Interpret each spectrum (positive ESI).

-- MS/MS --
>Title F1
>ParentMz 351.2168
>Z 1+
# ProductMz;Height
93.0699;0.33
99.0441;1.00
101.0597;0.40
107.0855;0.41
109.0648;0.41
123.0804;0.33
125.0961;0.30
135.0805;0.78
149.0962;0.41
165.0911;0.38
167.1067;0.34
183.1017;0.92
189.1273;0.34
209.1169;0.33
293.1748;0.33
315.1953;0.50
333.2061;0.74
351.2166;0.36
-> Ion formula C20H31O5+; adduct and structure open. tR 439 s.
Peak formulas, by exact mass: 93.0699 C7H9+; 99.0441 C5H7O2+; 101.0597 C5H9O2+; 107.0855 C8H11+; 109.0648 C7H9O+; 183.1017 C10H15O3+; 189.1273 C13H17O+; 209.1169 C12H17O3+; 293.1748 C17H25O4+ (loss of C3H6O); 315.1953 C20H27O3+ (loss of 2 H2O); 333.2061 C20H29O4+ (loss of H2O); 351.2166 C20H31O5+ (precursor)

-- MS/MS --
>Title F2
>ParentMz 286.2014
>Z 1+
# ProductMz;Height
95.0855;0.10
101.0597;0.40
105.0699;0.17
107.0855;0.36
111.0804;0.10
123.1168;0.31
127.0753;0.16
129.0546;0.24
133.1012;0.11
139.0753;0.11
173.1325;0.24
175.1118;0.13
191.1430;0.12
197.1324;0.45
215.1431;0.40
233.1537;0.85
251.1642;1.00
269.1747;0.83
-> Likely formula C15H24O4 ([M+NH4]+, ion C15H28NO4+). tR 440 s.
Peak formulas, by exact mass: 95.0855 C7H11+; 101.0597 C5H9O2+; 105.0699 C8H9+; 107.0855 C8H11+; 111.0804 C7H11O+; 123.1168 C9H15+; 129.0546 C6H9O3+; 139.0753 C8H11O2+; 173.1325 C13H17+; 175.1118 C12H15O+; 191.1430 C13H19O+ (loss of C2H9NO3); 197.1324 C15H17+ (loss of H11NO4); 215.1431 C15H19O+ (loss of H9NO3); 233.1537 C15H21O2+ (loss of 2 H2O + NH3); 251.1642 C15H23O3+ (loss of H2O + NH3); 269.1747 C15H25O4+ (loss of NH3)

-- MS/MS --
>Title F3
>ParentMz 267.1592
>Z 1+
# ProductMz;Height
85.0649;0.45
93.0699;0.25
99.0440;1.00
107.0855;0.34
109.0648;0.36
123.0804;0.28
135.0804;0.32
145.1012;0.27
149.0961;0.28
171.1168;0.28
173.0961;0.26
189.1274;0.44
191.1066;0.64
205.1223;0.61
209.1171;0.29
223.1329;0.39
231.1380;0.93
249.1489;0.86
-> Ion formula C15H23O4+; adduct and structure open. tR 440 s.
Peak formulas, by exact mass: 85.0649 C5H9O+; 93.0699 C7H9+; 99.0440 C5H7O2+; 107.0855 C8H11+; 109.0648 C7H9O+; 171.1168 C13H15+ (loss of C2H8O4); 173.0961 C12H13O+ (loss of C3H10O3); 189.1274 C13H17O+ (loss of C2H6O3); 191.1066 C12H15O2+ (loss of C3H8O2); 205.1223 C13H17O2+ (loss of C2H6O2); 209.1171 C12H17O3+ (loss of C3H6O); 223.1329 C13H19O3+ (loss of C2H4O); 231.1380 C15H19O2+ (loss of 2 H2O); 249.1489 C15H21O3+ (loss of H2O)

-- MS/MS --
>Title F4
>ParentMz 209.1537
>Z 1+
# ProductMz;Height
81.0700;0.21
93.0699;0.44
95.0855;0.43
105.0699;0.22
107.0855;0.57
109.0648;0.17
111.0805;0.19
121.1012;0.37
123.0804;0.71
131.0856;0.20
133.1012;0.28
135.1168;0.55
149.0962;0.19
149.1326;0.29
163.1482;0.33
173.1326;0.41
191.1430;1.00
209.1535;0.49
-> Ion formula C13H21O2+; adduct and structure open. tR 441 s.
Peak formulas, by exact mass: 81.0700 C6H9+; 93.0699 C7H9+; 95.0855 C7H11+; 105.0699 C8H9+; 107.0855 C8H11+; 109.0648 C7H9O+; 111.0805 C7H11O+ (loss of C6H10O); 135.1168 C10H15+ (loss of C3H6O2); 149.1326 C11H17+ (loss of C2H4O2); 163.1482 C12H19+ (loss of CH2O2); 173.1326 C13H17+ (loss of 2 H2O); 191.1430 C13H19O+ (loss of H2O); 209.1535 C13H21O2+ (precursor)

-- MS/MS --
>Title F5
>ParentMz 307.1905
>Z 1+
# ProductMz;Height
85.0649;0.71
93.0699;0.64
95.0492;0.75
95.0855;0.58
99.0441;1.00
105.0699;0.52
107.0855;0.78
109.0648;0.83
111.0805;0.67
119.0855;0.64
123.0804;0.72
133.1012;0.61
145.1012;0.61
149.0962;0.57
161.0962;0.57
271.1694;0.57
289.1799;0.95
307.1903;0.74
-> Ion formula C18H27O4+; adduct and structure open. tR 441 s.
Peak formulas, by exact mass: 85.0649 C5H9O+; 93.0699 C7H9+; 95.0492 C6H7O+; 95.0855 C7H11+; 99.0441 C5H7O2+; 105.0699 C8H9+; 107.0855 C8H11+; 109.0648 C7H9O+; 111.0805 C7H11O+; 119.0855 C9H11+; 161.0962 C11H13O+; 271.1694 C18H23O2+ (loss of 2 H2O); 289.1799 C18H25O3+ (loss of H2O); 307.1903 C18H27O4+ (precursor)

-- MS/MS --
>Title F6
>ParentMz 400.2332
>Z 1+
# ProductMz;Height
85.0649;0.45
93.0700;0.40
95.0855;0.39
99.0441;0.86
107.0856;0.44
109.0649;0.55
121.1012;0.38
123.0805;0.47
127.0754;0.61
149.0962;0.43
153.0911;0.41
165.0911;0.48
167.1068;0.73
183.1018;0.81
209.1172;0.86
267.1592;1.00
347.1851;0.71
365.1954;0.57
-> Likely formula C20H30O7 ([M+NH4]+, ion C20H34NO7+). tR 441 s.
Peak formulas, by exact mass: 85.0649 C5H9O+; 93.0700 C7H9+; 95.0855 C7H11+; 99.0441 C5H7O2+; 107.0856 C8H11+; 109.0649 C7H9O+; 183.1018 C10H15O3+; 209.1172 C12H17O3+; 267.1592 C15H23O4+; 347.1851 C20H27O5+ (loss of 2 H2O + NH3); 365.1954 C20H29O6+ (loss of H2O + NH3)

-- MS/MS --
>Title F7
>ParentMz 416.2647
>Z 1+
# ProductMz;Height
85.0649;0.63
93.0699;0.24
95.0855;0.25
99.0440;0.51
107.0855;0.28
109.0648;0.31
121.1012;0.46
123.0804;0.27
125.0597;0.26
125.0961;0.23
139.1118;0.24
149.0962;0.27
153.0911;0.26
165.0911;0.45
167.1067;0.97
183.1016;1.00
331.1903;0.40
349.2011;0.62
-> Likely formula C21H34O7 ([M+NH4]+, ion C21H38NO7+). tR 442 s.
Peak formulas, by exact mass: 85.0649 C5H9O+; 93.0699 C7H9+; 95.0855 C7H11+; 99.0440 C5H7O2+; 107.0855 C8H11+; 109.0648 C7H9O+; 139.1118 C9H15O+; 183.1016 C10H15O3+; 331.1903 C20H27O4+ (loss of CH11NO3); 349.2011 C20H29O5+ (loss of CH9NO2)

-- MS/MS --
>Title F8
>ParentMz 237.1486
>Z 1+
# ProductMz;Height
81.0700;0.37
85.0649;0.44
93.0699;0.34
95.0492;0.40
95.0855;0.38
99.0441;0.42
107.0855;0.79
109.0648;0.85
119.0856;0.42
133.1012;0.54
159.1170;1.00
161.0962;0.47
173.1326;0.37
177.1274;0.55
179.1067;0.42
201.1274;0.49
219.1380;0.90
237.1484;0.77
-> Ion formula C14H21O3+; adduct and structure open. tR 442 s.
Peak formulas, by exact mass: 81.0700 C6H9+; 85.0649 C5H9O+; 93.0699 C7H9+; 95.0492 C6H7O+; 95.0855 C7H11+; 99.0441 C5H7O2+; 107.0855 C8H11+; 109.0648 C7H9O+; 119.0856 C9H11+; 159.1170 C12H15+ (loss of C2H6O3); 161.0962 C11H13O+ (loss of C3H8O2); 173.1326 C13H17+ (loss of CH2O2 + H2O); 177.1274 C12H17O+ (loss of C2H4O2); 179.1067 C11H15O2+ (loss of C3H6O); 201.1274 C14H17O+ (loss of 2 H2O); 219.1380 C14H19O2+ (loss of H2O); 237.1484 C14H21O3+ (precursor)

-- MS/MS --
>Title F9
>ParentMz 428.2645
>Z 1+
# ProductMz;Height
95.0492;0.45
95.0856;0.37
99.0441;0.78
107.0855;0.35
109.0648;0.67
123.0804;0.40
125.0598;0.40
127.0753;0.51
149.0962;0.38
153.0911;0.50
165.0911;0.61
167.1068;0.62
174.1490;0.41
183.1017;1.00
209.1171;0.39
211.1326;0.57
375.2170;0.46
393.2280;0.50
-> Ion formula C22H38NO7+; adduct and structure open. tR 442 s.
Peak formulas, by exact mass: 95.0492 C6H7O+; 95.0856 C7H11+; 99.0441 C5H7O2+; 107.0855 C8H11+; 109.0648 C7H9O+; 174.1490 C9H20NO2+; 183.1017 C10H15O3+; 209.1171 C12H17O3+; 211.1326 C12H19O3+; 375.2170 C22H31O5+ (loss of 2 H2O + NH3); 393.2280 C22H33O6+ (loss of H2O + NH3)

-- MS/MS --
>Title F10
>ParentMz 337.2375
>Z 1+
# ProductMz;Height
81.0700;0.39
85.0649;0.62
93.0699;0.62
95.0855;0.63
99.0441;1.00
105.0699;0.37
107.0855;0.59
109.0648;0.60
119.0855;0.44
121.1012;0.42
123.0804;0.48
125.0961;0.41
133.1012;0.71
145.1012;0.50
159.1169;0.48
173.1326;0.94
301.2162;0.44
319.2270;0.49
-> Ion formula C20H33O4+; adduct and structure open. tR 443 s.
Peak formulas, by exact mass: 81.0700 C6H9+; 85.0649 C5H9O+; 93.0699 C7H9+; 95.0855 C7H11+; 99.0441 C5H7O2+; 105.0699 C8H9+; 107.0855 C8H11+; 109.0648 C7H9O+; 119.0855 C9H11+; 159.1169 C12H15+; 173.1326 C13H17+; 301.2162 C20H29O2+ (loss of 2 H2O); 319.2270 C20H31O3+ (loss of H2O)

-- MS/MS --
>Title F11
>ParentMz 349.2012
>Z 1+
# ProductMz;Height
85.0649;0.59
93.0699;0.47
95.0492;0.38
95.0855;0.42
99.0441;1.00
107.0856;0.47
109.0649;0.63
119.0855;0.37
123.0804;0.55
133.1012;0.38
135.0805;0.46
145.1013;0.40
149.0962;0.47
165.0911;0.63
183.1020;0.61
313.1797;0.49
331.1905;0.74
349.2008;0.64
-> Ion formula C20H29O5+; adduct and structure open. tR 443 s.
Peak formulas, by exact mass: 85.0649 C5H9O+; 93.0699 C7H9+; 95.0492 C6H7O+; 95.0855 C7H11+; 99.0441 C5H7O2+; 107.0856 C8H11+; 109.0649 C7H9O+; 119.0855 C9H11+; 183.1020 C10H15O3+; 313.1797 C20H25O3+ (loss of 2 H2O); 331.1905 C20H27O4+ (loss of H2O); 349.2008 C20H29O5+ (precursor)

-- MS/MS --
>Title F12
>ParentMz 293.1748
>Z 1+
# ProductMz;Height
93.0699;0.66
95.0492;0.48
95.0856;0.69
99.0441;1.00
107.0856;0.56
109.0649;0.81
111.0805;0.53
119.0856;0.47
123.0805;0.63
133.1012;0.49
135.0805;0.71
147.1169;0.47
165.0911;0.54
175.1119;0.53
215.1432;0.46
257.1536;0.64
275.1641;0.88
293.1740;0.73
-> Ion formula C17H25O4+; adduct and structure open. tR 443 s.
Peak formulas, by exact mass: 93.0699 C7H9+; 95.0492 C6H7O+; 95.0856 C7H11+; 99.0441 C5H7O2+; 107.0856 C8H11+; 109.0649 C7H9O+; 111.0805 C7H11O+; 119.0856 C9H11+; 175.1119 C12H15O+; 215.1432 C15H19O+ (loss of C2H6O3); 257.1536 C17H21O2+ (loss of 2 H2O); 275.1641 C17H23O3+ (loss of H2O); 293.1740 C17H25O4+ (precursor)

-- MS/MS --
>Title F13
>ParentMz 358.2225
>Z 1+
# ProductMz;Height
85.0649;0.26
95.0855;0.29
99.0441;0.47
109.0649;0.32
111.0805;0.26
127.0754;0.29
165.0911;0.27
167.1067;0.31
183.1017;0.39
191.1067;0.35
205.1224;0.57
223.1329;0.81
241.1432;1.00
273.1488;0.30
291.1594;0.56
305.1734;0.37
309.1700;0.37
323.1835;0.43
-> Likely formula C18H28O6 ([M+NH4]+, ion C18H32NO6+). tR 443 s.
Peak formulas, by exact mass: 85.0649 C5H9O+; 95.0855 C7H11+; 99.0441 C5H7O2+; 109.0649 C7H9O+; 111.0805 C7H11O+; 183.1017 C10H15O3+; 191.1067 C12H15O2+; 223.1329 C13H19O3+; 241.1432 C13H21O4+; 273.1488 C17H21O3+ (loss of CH11NO3); 291.1594 C17H23O4+ (loss of CH9NO2); 309.1700 C17H25O5+ (loss of CH7NO)

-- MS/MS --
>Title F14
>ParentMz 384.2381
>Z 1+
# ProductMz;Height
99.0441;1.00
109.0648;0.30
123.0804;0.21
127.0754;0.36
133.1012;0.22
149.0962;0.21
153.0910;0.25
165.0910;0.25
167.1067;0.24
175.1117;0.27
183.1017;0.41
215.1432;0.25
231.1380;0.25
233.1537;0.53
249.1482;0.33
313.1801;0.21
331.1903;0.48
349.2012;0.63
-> Likely formula C20H30O6 ([M+NH4]+, ion C20H34NO6+). tR 444 s.
Peak formulas, by exact mass: 99.0441 C5H7O2+; 109.0648 C7H9O+; 175.1117 C12H15O+; 183.1017 C10H15O3+; 233.1537 C15H21O2+; 249.1482 C15H21O3+; 313.1801 C20H25O3+ (loss of H9NO3); 331.1903 C20H27O4+ (loss of 2 H2O + NH3); 349.2012 C20H29O5+ (loss of H2O + NH3)

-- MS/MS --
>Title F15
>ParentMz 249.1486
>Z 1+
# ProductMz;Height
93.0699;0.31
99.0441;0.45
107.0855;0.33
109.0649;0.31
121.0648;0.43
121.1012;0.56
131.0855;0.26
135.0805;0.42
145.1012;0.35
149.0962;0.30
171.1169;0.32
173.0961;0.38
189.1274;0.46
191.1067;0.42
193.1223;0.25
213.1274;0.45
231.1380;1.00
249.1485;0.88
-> Ion formula C15H21O3+; adduct and structure open. Class: Prenol lipids. tR 444 s.
Peak formulas, by exact mass: 93.0699 C7H9+; 99.0441 C5H7O2+; 107.0855 C8H11+; 109.0649 C7H9O+; 171.1169 C13H15+ (loss of C2H6O3); 173.0961 C12H13O+ (loss of C3H8O2); 189.1274 C13H17O+ (loss of C2H4O2); 191.1067 C12H15O2+ (loss of C3H6O); 193.1223 C12H17O2+ (loss of C3H4O); 213.1274 C15H17O+ (loss of 2 H2O); 231.1380 C15H19O2+ (loss of H2O); 249.1485 C15H21O3+ (precursor)

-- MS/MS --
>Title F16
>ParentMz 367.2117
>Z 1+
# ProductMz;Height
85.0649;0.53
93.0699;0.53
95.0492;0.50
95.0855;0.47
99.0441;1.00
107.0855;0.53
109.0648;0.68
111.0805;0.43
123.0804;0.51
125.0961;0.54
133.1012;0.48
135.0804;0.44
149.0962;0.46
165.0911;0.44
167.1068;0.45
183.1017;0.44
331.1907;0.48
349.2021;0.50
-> Best ion formula, uncertain: C20H31O6+. tR 444 s.
Peak formulas, by exact mass: 85.0649 C5H9O+; 93.0699 C7H9+; 95.0492 C6H7O+; 95.0855 C7H11+; 99.0441 C5H7O2+; 107.0855 C8H11+; 109.0648 C7H9O+; 111.0805 C7H11O+; 183.1017 C10H15O3+; 331.1907 C20H27O4+ (loss of 2 H2O); 349.2021 C20H29O5+ (loss of H2O)

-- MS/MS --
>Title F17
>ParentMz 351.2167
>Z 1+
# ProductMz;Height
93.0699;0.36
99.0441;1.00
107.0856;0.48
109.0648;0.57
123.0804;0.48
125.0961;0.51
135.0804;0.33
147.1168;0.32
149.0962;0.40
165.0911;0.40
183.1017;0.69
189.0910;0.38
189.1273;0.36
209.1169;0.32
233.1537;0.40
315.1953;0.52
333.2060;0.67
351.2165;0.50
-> Ion formula C20H31O5+; adduct and structure open. tR 445 s.
Peak formulas, by exact mass: 93.0699 C7H9+; 99.0441 C5H7O2+; 107.0856 C8H11+; 109.0648 C7H9O+; 183.1017 C10H15O3+; 189.0910 C12H13O2+; 189.1273 C13H17O+; 209.1169 C12H17O3+; 233.1537 C15H21O2+; 315.1953 C20H27O3+ (loss of 2 H2O); 333.2060 C20H29O4+ (loss of H2O); 351.2165 C20H31O5+ (precursor)

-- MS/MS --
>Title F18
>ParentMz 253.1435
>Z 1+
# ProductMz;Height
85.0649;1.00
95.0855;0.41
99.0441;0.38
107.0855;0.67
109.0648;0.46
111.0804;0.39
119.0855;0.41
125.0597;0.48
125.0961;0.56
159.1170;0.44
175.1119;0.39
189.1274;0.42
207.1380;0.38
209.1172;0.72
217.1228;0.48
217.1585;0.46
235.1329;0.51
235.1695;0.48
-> Ion formula C14H21O4+; adduct and structure open. tR 445 s.
Peak formulas, by exact mass: 85.0649 C5H9O+; 95.0855 C7H11+; 99.0441 C5H7O2+; 107.0855 C8H11+; 109.0648 C7H9O+; 111.0804 C7H11O+; 119.0855 C9H11+; 159.1170 C12H15+ (loss of C2H6O4); 175.1119 C12H15O+ (loss of C2H6O3); 189.1274 C13H17O+ (loss of CH2O2 + H2O); 207.1380 C13H19O2+ (loss of CH2O2); 209.1172 C12H17O3+ (loss of C2H4O); 217.1228 C14H17O2+ (loss of 2 H2O); 235.1329 C14H19O3+ (loss of H2O)

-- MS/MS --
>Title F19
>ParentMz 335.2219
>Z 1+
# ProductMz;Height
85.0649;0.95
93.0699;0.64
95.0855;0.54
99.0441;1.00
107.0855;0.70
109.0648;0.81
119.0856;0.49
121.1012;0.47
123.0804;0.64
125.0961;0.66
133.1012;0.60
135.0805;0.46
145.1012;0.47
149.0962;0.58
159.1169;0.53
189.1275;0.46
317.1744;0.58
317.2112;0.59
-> Ion formula C20H31O4+; adduct and structure open. tR 446 s.
Peak formulas, by exact mass: 85.0649 C5H9O+; 93.0699 C7H9+; 95.0855 C7H11+; 99.0441 C5H7O2+; 107.0855 C8H11+; 109.0648 C7H9O+; 119.0856 C9H11+; 159.1169 C12H15+; 189.1275 C13H17O+; 317.2112 C20H29O3+ (loss of H2O)

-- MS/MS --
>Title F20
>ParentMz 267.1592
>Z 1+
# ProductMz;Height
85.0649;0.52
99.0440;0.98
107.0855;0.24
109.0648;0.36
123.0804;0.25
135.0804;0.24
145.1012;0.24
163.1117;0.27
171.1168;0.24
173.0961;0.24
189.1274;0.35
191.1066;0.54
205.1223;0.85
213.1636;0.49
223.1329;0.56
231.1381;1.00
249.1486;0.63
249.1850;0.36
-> Ion formula C15H23O4+; adduct and structure open. tR 446 s.
Peak formulas, by exact mass: 85.0649 C5H9O+; 99.0440 C5H7O2+; 107.0855 C8H11+; 109.0648 C7H9O+; 163.1117 C11H15O+; 171.1168 C13H15+ (loss of C2H8O4); 173.0961 C12H13O+ (loss of C3H10O3); 189.1274 C13H17O+ (loss of C2H6O3); 191.1066 C12H15O2+ (loss of C3H8O2); 205.1223 C13H17O2+ (loss of C2H6O2); 223.1329 C13H19O3+ (loss of C2H4O); 231.1381 C15H19O2+ (loss of 2 H2O); 249.1486 C15H21O3+ (loss of H2O)

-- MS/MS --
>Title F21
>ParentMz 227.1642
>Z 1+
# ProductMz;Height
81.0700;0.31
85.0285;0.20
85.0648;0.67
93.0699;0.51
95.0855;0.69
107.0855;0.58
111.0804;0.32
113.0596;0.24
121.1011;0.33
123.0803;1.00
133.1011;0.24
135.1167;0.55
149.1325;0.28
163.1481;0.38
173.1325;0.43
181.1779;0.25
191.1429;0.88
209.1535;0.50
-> Ion formula C13H23O3+; adduct and structure open. tR 447 s.
Peak formulas, by exact mass: 81.0700 C6H9+; 85.0285 C4H5O2+; 85.0648 C5H9O+; 93.0699 C7H9+; 95.0855 C7H11+; 107.0855 C8H11+; 111.0804 C7H11O+; 113.0596 C6H9O2+; 135.1167 C10H15+ (loss of C3H8O3); 149.1325 C11H17+ (loss of C2H6O3); 163.1481 C12H19+ (loss of CH2O2 + H2O); 173.1325 C13H17+ (loss of 3 H2O); 191.1429 C13H19O+ (loss of 2 H2O); 209.1535 C13H21O2+ (loss of H2O)

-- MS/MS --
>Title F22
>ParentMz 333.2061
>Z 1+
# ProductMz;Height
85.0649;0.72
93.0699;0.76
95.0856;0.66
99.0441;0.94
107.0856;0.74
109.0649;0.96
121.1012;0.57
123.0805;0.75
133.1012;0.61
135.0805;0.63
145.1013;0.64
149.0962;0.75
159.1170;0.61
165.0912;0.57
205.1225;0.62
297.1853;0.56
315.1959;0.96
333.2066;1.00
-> Ion formula C20H29O4+; adduct and structure open. tR 448 s.
Peak formulas, by exact mass: 85.0649 C5H9O+; 93.0699 C7H9+; 95.0856 C7H11+; 99.0441 C5H7O2+; 107.0856 C8H11+; 109.0649 C7H9O+; 159.1170 C12H15+; 205.1225 C13H17O2+; 297.1853 C20H25O2+ (loss of 2 H2O); 315.1959 C20H27O3+ (loss of H2O); 333.2066 C20H29O4+ (precursor)

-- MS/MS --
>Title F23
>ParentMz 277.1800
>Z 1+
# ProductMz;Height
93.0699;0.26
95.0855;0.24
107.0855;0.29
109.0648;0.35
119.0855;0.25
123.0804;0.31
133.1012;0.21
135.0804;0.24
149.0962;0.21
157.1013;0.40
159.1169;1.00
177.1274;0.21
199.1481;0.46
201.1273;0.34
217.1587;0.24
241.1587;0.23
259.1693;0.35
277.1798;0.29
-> Ion formula C17H25O3+; adduct and structure open. tR 449 s.
Peak formulas, by exact mass: 93.0699 C7H9+; 95.0855 C7H11+; 107.0855 C8H11+; 109.0648 C7H9O+; 119.0855 C9H11+; 157.1013 C12H13+; 159.1169 C12H15+; 177.1274 C12H17O+; 199.1481 C15H19+ (loss of C2H6O3); 201.1273 C14H17O+ (loss of C3H8O2); 217.1587 C15H21O+ (loss of C2H4O2); 241.1587 C17H21O+ (loss of 2 H2O); 259.1693 C17H23O2+ (loss of H2O); 277.1798 C17H25O3+ (precursor)

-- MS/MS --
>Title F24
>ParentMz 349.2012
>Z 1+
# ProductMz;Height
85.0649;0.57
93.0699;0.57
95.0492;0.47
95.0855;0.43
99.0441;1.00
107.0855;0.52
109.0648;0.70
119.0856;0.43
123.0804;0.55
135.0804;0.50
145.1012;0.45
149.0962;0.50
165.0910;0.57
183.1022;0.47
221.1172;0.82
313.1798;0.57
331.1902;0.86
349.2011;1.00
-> Ion formula C20H29O5+; adduct and structure open. tR 449 s.
Peak formulas, by exact mass: 85.0649 C5H9O+; 93.0699 C7H9+; 95.0492 C6H7O+; 95.0855 C7H11+; 99.0441 C5H7O2+; 107.0855 C8H11+; 109.0648 C7H9O+; 119.0856 C9H11+; 183.1022 C10H15O3+; 221.1172 C13H17O3+; 313.1798 C20H25O3+ (loss of 2 H2O); 331.1902 C20H27O4+ (loss of H2O); 349.2011 C20H29O5+ (precursor)

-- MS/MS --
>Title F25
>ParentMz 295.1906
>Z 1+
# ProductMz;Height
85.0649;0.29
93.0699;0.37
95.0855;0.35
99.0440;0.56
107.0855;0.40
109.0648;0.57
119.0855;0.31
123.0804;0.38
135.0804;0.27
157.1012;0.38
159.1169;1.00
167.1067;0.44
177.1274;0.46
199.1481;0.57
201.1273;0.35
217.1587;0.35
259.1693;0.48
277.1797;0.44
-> Ion formula C17H27O4+; adduct and structure open. tR 450 s.
Peak formulas, by exact mass: 85.0649 C5H9O+; 93.0699 C7H9+; 95.0855 C7H11+; 99.0440 C5H7O2+; 107.0855 C8H11+; 109.0648 C7H9O+; 119.0855 C9H11+; 157.1012 C12H13+; 159.1169 C12H15+; 177.1274 C12H17O+; 199.1481 C15H19+ (loss of C2H8O4); 201.1273 C14H17O+ (loss of C3H10O3); 217.1587 C15H21O+ (loss of C2H6O3); 259.1693 C17H23O2+ (loss of 2 H2O); 277.1797 C17H25O3+ (loss of H2O)

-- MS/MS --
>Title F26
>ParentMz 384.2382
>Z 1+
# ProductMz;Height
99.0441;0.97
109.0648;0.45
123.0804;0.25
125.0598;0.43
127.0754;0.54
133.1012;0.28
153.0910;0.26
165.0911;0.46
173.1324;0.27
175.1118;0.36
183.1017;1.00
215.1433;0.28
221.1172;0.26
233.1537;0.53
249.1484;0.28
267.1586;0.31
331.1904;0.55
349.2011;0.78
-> Likely formula C20H30O6 ([M+NH4]+, ion C20H34NO6+). tR 450 s.
Peak formulas, by exact mass: 99.0441 C5H7O2+; 109.0648 C7H9O+; 173.1324 C13H17+; 175.1118 C12H15O+; 183.1017 C10H15O3+; 221.1172 C13H17O3+; 233.1537 C15H21O2+; 249.1484 C15H21O3+; 267.1586 C15H23O4+; 331.1904 C20H27O4+ (loss of 2 H2O + NH3); 349.2011 C20H29O5+ (loss of H2O + NH3)

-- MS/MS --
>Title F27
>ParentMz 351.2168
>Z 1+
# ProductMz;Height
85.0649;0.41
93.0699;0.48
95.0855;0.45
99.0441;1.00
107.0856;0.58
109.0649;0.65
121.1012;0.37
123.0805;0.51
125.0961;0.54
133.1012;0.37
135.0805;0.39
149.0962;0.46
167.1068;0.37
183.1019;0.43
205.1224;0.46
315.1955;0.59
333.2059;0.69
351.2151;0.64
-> Ion formula C20H31O5+; adduct and structure open. tR 451 s.
Peak formulas, by exact mass: 85.0649 C5H9O+; 93.0699 C7H9+; 95.0855 C7H11+; 99.0441 C5H7O2+; 107.0856 C8H11+; 109.0649 C7H9O+; 183.1019 C10H15O3+; 205.1224 C13H17O2+; 315.1955 C20H27O3+ (loss of 2 H2O); 333.2059 C20H29O4+ (loss of H2O); 351.2151 C20H31O5+ (precursor)

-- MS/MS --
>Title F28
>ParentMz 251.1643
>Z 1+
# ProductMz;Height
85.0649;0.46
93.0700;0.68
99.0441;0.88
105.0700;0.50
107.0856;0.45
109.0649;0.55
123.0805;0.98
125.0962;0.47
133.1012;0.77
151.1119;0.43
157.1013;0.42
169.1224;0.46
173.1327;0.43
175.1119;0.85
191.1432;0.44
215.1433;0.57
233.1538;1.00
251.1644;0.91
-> Ion formula C15H23O3+; adduct and structure open. tR 451 s.
Peak formulas, by exact mass: 85.0649 C5H9O+; 93.0700 C7H9+; 99.0441 C5H7O2+; 105.0700 C8H9+; 107.0856 C8H11+; 109.0649 C7H9O+; 157.1013 C12H13+ (loss of C3H10O3); 169.1224 C10H17O2+ (loss of C5H6O); 173.1327 C13H17+ (loss of C2H6O3); 175.1119 C12H15O+ (loss of C3H8O2); 191.1432 C13H19O+ (loss of C2H4O2); 215.1433 C15H19O+ (loss of 2 H2O); 233.1538 C15H21O2+ (loss of H2O); 251.1644 C15H23O3+ (precursor)

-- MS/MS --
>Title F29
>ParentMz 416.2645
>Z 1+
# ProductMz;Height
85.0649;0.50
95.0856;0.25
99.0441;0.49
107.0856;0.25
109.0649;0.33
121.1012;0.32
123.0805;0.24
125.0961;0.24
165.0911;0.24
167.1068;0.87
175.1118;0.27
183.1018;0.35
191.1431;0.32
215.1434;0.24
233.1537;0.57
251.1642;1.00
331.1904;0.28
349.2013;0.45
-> Likely formula C21H34O7 ([M+NH4]+, ion C21H38NO7+). tR 451 s.
Peak formulas, by exact mass: 85.0649 C5H9O+; 95.0856 C7H11+; 99.0441 C5H7O2+; 107.0856 C8H11+; 109.0649 C7H9O+; 175.1118 C12H15O+; 183.1018 C10H15O3+; 191.1431 C13H19O+; 215.1434 C15H19O+; 251.1642 C15H23O3+; 331.1904 C20H27O4+ (loss of CH11NO3); 349.2013 C20H29O5+ (loss of CH9NO2)

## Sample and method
Source given for the study: environmental samples
MS platform: Q Exactive
Study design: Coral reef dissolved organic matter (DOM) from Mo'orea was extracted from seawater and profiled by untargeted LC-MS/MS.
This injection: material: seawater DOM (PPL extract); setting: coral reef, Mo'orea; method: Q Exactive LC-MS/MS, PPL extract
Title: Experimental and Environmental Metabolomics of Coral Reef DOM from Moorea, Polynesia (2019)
